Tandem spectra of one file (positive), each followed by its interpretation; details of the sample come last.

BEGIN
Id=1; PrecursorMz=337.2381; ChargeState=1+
67.0545; 121 C5H7+
69.0702; 290 C5H9+
71.0495; 122 C4H7O+
79.0544; 212 C6H7+
81.0700; 481 C6H9+
83.0854; 112 C6H11+
93.0698; 304 C7H9+
95.0491; 316 C6H7O+
95.0855; 1000 C7H11+
97.1013; 117 C7H13+
105.0696; 197 C8H9+
107.0853; 265 C8H11+
109.0647; 124 C7H9O+
109.1011; 707 C8H13+
111.0805; 109 C7H11O+
119.0857; 262 C9H11+
121.1011; 775 C9H13+
123.1168; 445 C9H15+
125.0963; 239 C8H13O+
133.1015; 197 C10H13+
135.0804; 250 C9H11O+
135.1166; 217 C10H15+
137.0958; 946 C9H13O+
137.1323; 209
139.1117; 263 C9H15O+
145.1009; 211 C11H13+
149.0955; 111 C10H13O+
151.1117; 115 C10H15O+
153.0907; 206 C9H13O2+
155.1063; 225 C9H15O2+
165.0909; 763 C10H13O2+
173.1324; 290
175.1113; 105 C12H15O+
301.2154; 228
319.2251; 402 C20H31O3+
320.2265; 108
END
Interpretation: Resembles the [M+H-H2O]+ spectrum of FA 18:3;O2 (m/z 293.2111); the precursor differs by +C2H4O. That gives C20H33O4+. The scaffold is a hypothesis. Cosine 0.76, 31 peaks. RT = 200 s

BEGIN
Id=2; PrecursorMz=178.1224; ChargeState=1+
58.0655; 220 C3H8N+
59.0733; 19
88.0215; 16
91.0542; 118 C7H7+
119.0491; 484 C8H7O+
120.0523; 46
128.9510; 12
145.0280; 11
178.1225; 1000 precursor
END
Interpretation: Ion formula C11H16NO+; adduct and structure open. Confidence 1.00. RT = 182 s.
Chance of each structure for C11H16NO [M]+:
  (3-formylphenyl)methyl-trimethylazanium, C[N+](C)(C)Cc1cccc(C=O)c1 (0.34)
  (2-formylphenyl)methyl-trimethylazanium, C[N+](C)(C)Cc1ccccc1C=O (0.27)
  trimethyl(phenacyl)azanium, C[N+](C)(C)CC(=O)c1ccccc1 (0.16)
  (4-formylphenyl)methyl-trimethylazanium, C[N+](C)(C)Cc1ccc(C=O)cc1 (0.04)
  something else (0.19)

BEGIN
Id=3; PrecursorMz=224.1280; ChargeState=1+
58.0656; 124 C3H8N+
60.0812; 56 C3H10N+
67.0545; 57 C5H7+
69.0701; 22 C5H9+
79.0543; 125 C6H7+
81.0700; 114 C6H9+
83.0857; 43 C6H11+
91.0540; 73 C7H7+
93.0698; 384 C7H9+
95.0490; 78 C6H7O+
95.0854; 105 C7H11+
105.0697; 25 C8H9+
107.0854; 52 C8H11+
109.0648; 22 C7H9O+
109.1009; 75 C8H13+
113.9637; 202
119.0490; 64 C8H7O+
119.0855; 24 C9H11+
121.0646; 239 C8H9O+
121.1011; 50 C9H13+
125.0705; 27
131.9741; 25
135.1170; 24 C10H15+
137.9638; 30
141.9583; 168
155.9747; 201
159.1174; 23
159.9695; 150
161.1321; 22
165.0546; 443 C9H9O3+
176.9802; 47
177.9563; 92
179.1480; 26
199.9960; 53
200.9725; 127
224.1280; 1000 precursor
END
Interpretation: Ion formula C12H18NO3+; adduct and structure open. Confidence 1.00. RT = 182 s

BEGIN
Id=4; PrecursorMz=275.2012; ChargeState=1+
67.0546; 184 C5H7+
69.0701; 67 C5H9+
70.0654; 83
72.0810; 69
79.0542; 91 C6H7+
81.0700; 256 C6H9+
83.0857; 71 C6H11+
84.9597; 84
91.0540; 266 C7H7+
93.0699; 88 C7H9+
95.0854; 218 C7H11+
97.0650; 74 C6H9O+
105.0701; 341 C8H9+
107.0855; 214 C8H11+
109.1008; 190 C8H13+
110.0710; 73
117.0695; 55 C9H9+
119.0853; 338 C9H11+
120.0889; 58
121.1010; 241 C9H13+
123.0440; 619 C7H7O2+
123.0802; 56 C8H11O+
131.0853; 190 C10H11+
133.1010; 489 C10H13+
145.1010; 204 C11H13+
147.1162; 329 C11H15+
159.1167; 96 C12H15+
161.0959; 68 C11H13O+
161.1325; 149 C12H17+
175.1474; 79 C13H19+
185.1325; 74 C14H17+
210.9504; 89
213.0303; 57
221.1544; 297 C14H21O2+
232.9281; 91
275.2003; 1000 precursor
END
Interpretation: Precursor ion composition C18H27O2+; no structure assigned. RT = 197 s

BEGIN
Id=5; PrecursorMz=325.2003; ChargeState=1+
67.0546; 192 C5H7+
69.0703; 240 C5H9+
81.0699; 620 C6H9+
83.0490; 157
83.0855; 227 C6H11+
85.0650; 213
93.0700; 263 C7H9+
95.0855; 690 C7H11+
97.1011; 174 C7H13+
99.0803; 146
105.0697; 193 C8H9+
107.0855; 290 C8H11+
109.1011; 455 C8H13+
111.0804; 256
119.0854; 184 C9H11+
121.1011; 262 C9H13+
123.0802; 149 C8H11O+
123.1168; 260 C9H15+
125.0961; 207 C8H13O+
131.0855; 166 C10H11+
133.1009; 198 C10H13+
135.0801; 132 C9H11O+
135.1165; 163 C10H15+
137.1323; 149
145.1012; 170 C11H13+
147.1168; 142 C11H15+
149.0959; 144 C10H13O+
161.1324; 129 C12H17+
173.0959; 125
225.1641; 179
261.1839; 199 C17H25O2+
271.1682; 309 C18H23O2+
289.1790; 452 C18H25O3+
307.1895; 291 C18H27O4+
307.2612; 164
325.1981; 1000 precursor
END
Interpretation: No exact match. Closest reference: FA 18:2;O3 ([M+H-2H2O]+ 293.2111), shifted by +31.9898 (+O2). That gives C18H29O5+. Treat the relationship as a lead only. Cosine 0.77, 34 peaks. RT = 216 s

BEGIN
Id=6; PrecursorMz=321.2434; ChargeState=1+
57.0703; 120 C4H9+
67.0546; 203 C5H7+
69.0703; 451 C5H9+
71.0493; 117 C4H7O+
81.0700; 1000 C6H9+
83.0856; 200 C6H11+
85.0651; 135 C5H9O+
91.0544; 127 C7H7+
93.0702; 302 C7H9+
95.0491; 464 C6H7O+
95.0855; 962 C7H11+
99.0441; 144 C5H7O2+
99.0805; 158 C6H11O+
105.0700; 207 C8H9+
107.0855; 540 C8H11+
109.0648; 204 C7H9O+
109.1012; 673 C8H13+
111.0802; 161 C7H11O+
119.0855; 404 C9H11+
121.1011; 246 C9H13+
123.0803; 142 C8H11O+
123.1167; 671 C9H15+
125.0959; 129 C8H13O+
133.1012; 228 C10H13+
135.1161; 171 C10H15+
137.0960; 406 C9H13O+
147.1167; 404 C11H15+
149.1327; 164 C11H17+
153.0903; 135 C9H13O2+
161.1319; 165 C12H17+
187.1470; 174 C14H19+
212.0702; 143
303.1974; 136
303.2292; 721
304.2329; 209
321.2434; 574 precursor
END
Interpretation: Ion formula C20H33O3+; adduct and structure open. Confidence 1.00. RT = 217 s

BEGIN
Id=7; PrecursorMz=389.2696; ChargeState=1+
67.0545; 172 C5H7+
69.0702; 95 C5H9+
81.0700; 454 C6H9+
93.0699; 215 C7H9+
95.0492; 170 C6H7O+
95.0855; 562 C7H11+
97.0646; 166 C6H9O+
105.0696; 155 C8H9+
107.0854; 230 C8H11+
109.0649; 303 C7H9O+
109.1010; 291 C8H13+
119.0854; 215 C9H11+
121.1010; 213 C9H13+
123.0804; 168 C8H11O+
123.1165; 91 C9H15+
125.0960; 91 C8H13O+
131.0855; 167 C10H11+
133.1008; 223 C10H13+
135.1165; 185 C10H15+
145.1009; 242 C11H13+
147.1167; 164 C11H15+
149.0962; 150 C10H13O+
157.1017; 167 C12H13+
159.1167; 159 C12H15+
197.1320; 172 C15H17+
211.1476; 204 C16H19+
243.1376; 151 C16H19O2+
273.1846; 262 C18H25O2+
291.1945; 198 C18H27O3+
307.2421; 149 C23H31+
319.2267; 147 C20H31O3+
335.2339; 255
353.2474; 1000 C24H33O2+
354.2499; 349
371.2585; 616 C24H35O3+
372.2617; 94
END
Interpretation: Ion formula C24H37O4+; adduct and structure open. Likely class: Steroids and steroid derivatives. Confidence 0.98. RT = 212 s

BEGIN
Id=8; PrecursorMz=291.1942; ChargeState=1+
55.0547; 119 C4H7+
67.0545; 246 C5H7+
69.0702; 253 C5H9+
71.0494; 325 C4H7O+
79.0544; 154 C6H7+
81.0336; 115 C5H5O+
81.0700; 338 C6H9+
87.0441; 226 C4H7O2+
91.0542; 132 C7H7+
93.0699; 197 C7H9+
95.0491; 188 C6H7O+
95.0854; 309 C7H11+
99.0440; 1000 C5H7O2+
105.0698; 199 C8H9+
107.0854; 169 C8H11+
109.0648; 260 C7H9O+
109.1011; 202 C8H13+
111.0802; 126 C7H11O+
115.0388; 250 C5H7O3+
117.0545; 543 C5H9O3+
119.0854; 219 C9H11+
121.0645; 150 C8H9O+
123.0804; 261 C8H11O+
131.0858; 142 C10H11+
133.1010; 161 C10H13+
135.0802; 221 C9H11O+
139.0752; 123 C8H11O2+
145.1010; 127 C11H13+
147.0804; 141 C10H11O+
149.0962; 150 C10H13O+
175.1479; 180 C13H19+
203.1424; 147 C14H19O+
221.1535; 444 C14H21O2+
239.1641; 243 C14H23O3+
273.1844; 329 C18H25O2+
291.1949; 544 precursor
END
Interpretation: Ion formula C18H27O3+; adduct and structure open. Confidence 1.00. RT = 173 s

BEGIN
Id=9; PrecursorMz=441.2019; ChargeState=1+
70.0654; 40 C4H8N+
72.0810; 56 C4H10N+
81.0701; 41 C6H9+
84.0808; 84 C5H10N+
86.0964; 59 C5H12N+
95.0854; 49 C7H11+
109.1011; 24
111.0552; 62 C5H7N2O+
130.0860; 49 C6H12NO2+
140.0680; 66
145.0283; 199 C9H5O2+
177.0546; 1000 C10H9O3+ feruloyl acylium
178.0585; 97
248.1277; 44 C14H18NO3+ (piece *CCCCNC(=O)C=Cc1ccc(O)c(OC)c1)
265.1548; 260 C14H21N2O3+ (piece *NCCCCNC(=O)C=Cc1ccc(O)c(OC)c1)
266.1574; 26
END
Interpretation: [M+H]+ of C24H28N2O6: Diferuloyl putrescine, COc1cc(C=CC(=O)NCCCCNC(=O)C=Cc2ccc(O)c(OC)c2)ccc1O. Confidence 0.92. RT = 196 s.
Chance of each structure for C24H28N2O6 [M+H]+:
  Diferuloyl putrescine, COc1cc(C=CC(=O)NCCCCNC(=O)C=Cc2ccc(O)c(OC)c2)ccc1O (0.92)
  something else (0.08)

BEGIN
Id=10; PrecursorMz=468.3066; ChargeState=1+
70.0654; 37
72.0809; 24
84.0808; 54 C5H10N+
86.0965; 27
95.0603; 42 C5H7N2+
110.0712; 685 C5H8N3+
111.0744; 37
120.0803; 20
156.0768; 1000 C6H10N3O2+
157.0805; 68
450.2964; 25
468.3074; 221 precursor
END
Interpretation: Ion formula C24H42N3O6+; adduct and structure open. Likely class: Carboxylic acids and derivatives. Confidence 1.00. RT = 173 s

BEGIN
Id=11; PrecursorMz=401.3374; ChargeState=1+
55.0547; 35 C4H7+
67.0545; 63 C5H7+
69.0702; 43 C5H9+
70.0654; 46 C4H8N+
72.0810; 539 C4H10N+
73.0650; 84 C4H9O+
73.0844; 22
81.0699; 74 C6H9+
83.0856; 23 C6H11+
93.0698; 40 C7H9+
95.0854; 96 C7H11+
97.1011; 30 C7H13+
98.0599; 46 C5H8NO+
107.0854; 41 C8H11+
109.1012; 85 C8H13+
119.0851; 31 C9H11+
121.1008; 48 C9H13+
125.0958; 36 C8H13O+
135.1164; 28 C10H15+
149.0961; 23 C10H13O+
149.1322; 24 C11H17+
155.1065; 21
173.1172; 25 C9H17O3+
189.1116; 25 C9H17O4+
195.1376; 27 C12H19O2+
242.1750; 38 C13H24NO3+
267.2311; 51 C17H31O2+
348.2890; 96 C22H38NO2+
349.2912; 21
365.3159; 90 C22H41N2O2+
366.2987; 206 C22H40NO3+
367.3034; 57
383.3269; 202 C22H43N2O3+
384.3169; 80
385.3134; 22
401.3369; 1000 precursor
END
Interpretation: Likely formula C22H44N2O4 ([M+H]+, ion C22H45N2O4+). Confidence 0.97. RT = 215 s

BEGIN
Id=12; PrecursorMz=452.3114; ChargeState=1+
67.0546; 20
69.0701; 21 C5H9+
81.0700; 36 C6H9+
83.0604; 24 C4H7N2+
84.0808; 58 C5H10N+
93.0698; 26 C7H9+
95.0604; 65 C5H7N2+
95.0855; 28 C7H11+
97.1010; 27 C7H13+
107.0854; 21 C8H11+
109.1009; 31 C8H13+
110.0712; 502 C5H8N3+
111.0745; 19
112.0867; 54 C5H10N3+
121.1009; 24 C9H13+
125.0960; 20 C8H13O+
135.1163; 12
138.0550; 46 C7H8NO2+
139.0584; 12
140.0684; 29
156.0768; 285 C6H10N3O2+
157.0800; 10
159.1172; 10
161.1320; 11
283.2008; 26 C15H27N2O3+
406.3061; 147 C23H40N3O3+
407.3069; 38
411.2510; 11
435.2863; 26 C24H39N2O5+
452.3115; 1000 precursor
END
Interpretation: Likely formula C24H41N3O5 ([M+H]+, ion C24H42N3O5+). Likely class: Carboxylic acids and derivatives. Confidence 0.91. RT = 210 s.
Chance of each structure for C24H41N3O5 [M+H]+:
  O=C(O)CCCCCCCCCCCCCCCCC(=O)NC(Cc1cnc[nH]1)C(=O)O (in silico) (0.12)
  O=C(CCCCCCCC1OC1CCCCCCCCO)NC(Cc1cnc[nH]1)C(=O)O (in silico) (0.04)
  something else (0.84)

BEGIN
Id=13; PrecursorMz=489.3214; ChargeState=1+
81.0700; 386 C6H9+
93.0700; 313 C7H9+
95.0854; 470 C7H11+
105.0697; 406 C8H9+
107.0856; 469 C8H11+
109.1011; 229 C8H13+
119.0856; 520 C9H11+
121.1009; 389 C9H13+
131.0855; 368 C10H11+
133.1012; 588 C10H13+
135.0801; 172 C9H11O+
135.1166; 259 C10H15+
145.1012; 603 C11H13+
147.1166; 422 C11H15+
157.1010; 385 C12H13+
159.1168; 683 C12H15+
161.0957; 218 C11H13O+
161.1324; 1000 C12H17+
171.1164; 346 C13H15+
173.1324; 830 C13H17+
175.1475; 344 C13H19+
177.1273; 250 C12H17O+
185.1318; 334 C14H17+
187.1479; 469 C14H19+
189.1274; 288 C13H17O+
197.1325; 207 C15H17+
199.1477; 191 C15H19+
205.1218; 201 C13H17O2+
207.1376; 216 C13H19O2+
219.1384; 192 C14H19O2+
229.1591; 274 C16H21O+
407.2945; 247 C28H39O2+
425.3052; 221 C28H41O3+
443.3101; 172
447.3459; 236
453.2986; 182 C29H41O4+
END
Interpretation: Likely formula C29H44O6 ([M+H]+, ion C29H45O6+). Likely class: Prenol lipids. Confidence 0.82. RT = 213 s.
Chance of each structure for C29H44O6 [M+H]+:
  CC1(C)CCC2(C(=O)O)CCC3=C(CCC4C3(C)CCC3C4(C)CC(O)C(O)C3(C)C(=O)O)C2C1 (0.29)
  something else (0.71)

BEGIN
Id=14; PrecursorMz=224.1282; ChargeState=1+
58.0655; 124 C3H8N+
60.0811; 55 C3H10N+
72.9374; 21
79.0544; 111 C6H7+
81.0700; 69 C6H9+
91.0540; 61 C7H7+
93.0698; 283 C7H9+
95.0855; 64 C7H11+
109.1011; 47 C8H13+
113.9637; 247
119.0490; 46 C8H7O+
119.9602; 17
120.0522; 18
121.0646; 211 C8H9O+
121.1009; 28 C9H13+
122.0686; 17
123.0803; 17
131.9737; 27
135.1164; 18
137.9639; 28
141.9585; 225
155.9749; 151
156.9834; 32
159.9462; 17
159.9692; 192
165.0544; 444 C9H9O3+
166.0587; 22
171.1021; 20 C9H15O3+
172.0460; 18
176.9795; 48
177.9561; 76
193.0983; 52
199.9965; 59
200.9724; 120
201.9736; 20
224.1280; 1000 precursor
END
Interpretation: Ion formula C12H18NO3+; adduct and structure open. Confidence 1.00. RT = 210 s

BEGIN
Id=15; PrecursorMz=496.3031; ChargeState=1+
86.0965; 122 C5H12N+
104.1069; 161 C5H14NO+
124.9998; 41 C2H6O4P+
184.0732; 1000 C5H15NO4P+
185.0766; 56
228.1051; 60
279.2313; 20
300.1259; 33
END
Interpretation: Lipid PC 15:0 (C23H46NO8P, [M+H]+); chains and positions are not fixed. Confidence 0.93. RT = 196 s

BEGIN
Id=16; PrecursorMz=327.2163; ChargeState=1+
55.0548; 162 C4H7+
57.0340; 253 C3H5O+
59.0496; 475
67.0546; 313 C5H7+
69.0702; 224 C5H9+
79.0543; 198 C6H7+
81.0700; 566 C6H9+
83.0493; 216 C5H7O+
83.0856; 189 C6H11+
85.0647; 166 C5H9O+
91.0543; 177 C7H7+
93.0700; 315 C7H9+
95.0855; 419 C7H11+
97.0646; 241 C6H9O+
97.1013; 235 C7H13+
99.0804; 229
105.0698; 186 C8H9+
107.0855; 392 C8H11+
109.0647; 292 C7H9O+
109.1011; 253 C8H13+
119.0852; 244 C9H11+
121.1011; 248 C9H13+
123.0804; 386 C8H11O+
125.0960; 256 C8H13O+
131.0852; 229 C10H11+
133.1013; 190 C10H13+
137.0961; 240 C9H13O+
145.1007; 196 C11H13+
149.0961; 252 C10H13O+
159.1169; 148 C12H15+
163.1117; 156 C11H15O+
273.1844; 382
291.1947; 1000
292.1973; 254
309.2043; 151 C18H29O4+
327.2141; 345 precursor
END
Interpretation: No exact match. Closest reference: FA 18:3;O2 ([M+H-H2O]+ 293.2111), shifted by +34.0055 (+H2O2). That gives C18H31O5+. Suggests two hydroxyls across a double bond. The formula is firmer than the structure. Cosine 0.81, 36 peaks. RT = 173 s

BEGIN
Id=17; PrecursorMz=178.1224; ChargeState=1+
58.0656; 182 C3H8N+
59.0734; 16
88.0216; 16
91.0542; 120 C7H7+
119.0491; 484 C8H7O+
120.0524; 46
128.9506; 13
145.0285; 13
178.1225; 1000 precursor
END
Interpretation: Ion formula C11H16NO+; adduct and structure open. Likely class: Benzene and substituted derivatives. Confidence 1.00. RT = 193 s.
Chance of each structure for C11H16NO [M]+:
  (3-formylphenyl)methyl-trimethylazanium, C[N+](C)(C)Cc1cccc(C=O)c1 (0.34)
  (2-formylphenyl)methyl-trimethylazanium, C[N+](C)(C)Cc1ccccc1C=O (0.27)
  trimethyl(phenacyl)azanium, C[N+](C)(C)CC(=O)c1ccccc1 (0.16)
  (4-formylphenyl)methyl-trimethylazanium, C[N+](C)(C)Cc1ccc(C=O)cc1 (0.04)
  something else (0.19)

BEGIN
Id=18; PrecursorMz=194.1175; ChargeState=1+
58.0655; 159 C3H8N+
59.0496; 12
67.0546; 38 C5H7+
79.0543; 32 C6H7+
81.0700; 55 C6H9+
89.0598; 40
91.0540; 20
93.0699; 33 C7H9+
95.0490; 10
95.0856; 24 C7H11+
105.0697; 28 C8H9+
107.0491; 33 C7H7O+
107.0853; 29 C8H11+
119.0851; 11
121.1009; 29 C9H13+
131.0854; 12
133.1009; 29 C10H13+
135.0439; 512 C8H7O2+
135.1166; 42 C10H15+
136.0475; 50
137.0962; 37 C9H13O+
141.9706; 20
145.0283; 73
149.0595; 22 C9H9O2+
149.1323; 21
170.9731; 11
177.0544; 139
177.1272; 26
194.1173; 1000 precursor
END
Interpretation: Ion formula C11H16NO2+; adduct and structure open. Confidence 1.00. RT = 205 s.
Chance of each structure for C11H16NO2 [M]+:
  (4-carboxyphenyl)methyl-trimethylazanium, C[N+](C)(C)Cc1ccc(C(=O)O)cc1 (0.15)
  something else (0.85)

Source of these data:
Organism or sample type: Mus musculus
Mass spectrometer: Q Exactive
Preparation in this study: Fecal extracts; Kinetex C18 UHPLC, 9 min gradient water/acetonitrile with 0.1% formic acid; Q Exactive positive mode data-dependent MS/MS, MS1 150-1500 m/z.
Method: C18 UHPLC, Q Exactive, positive mode
Material: feces
Strain: C57BL/6N
Data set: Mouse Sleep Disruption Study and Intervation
Keywords: Sleep Disruption
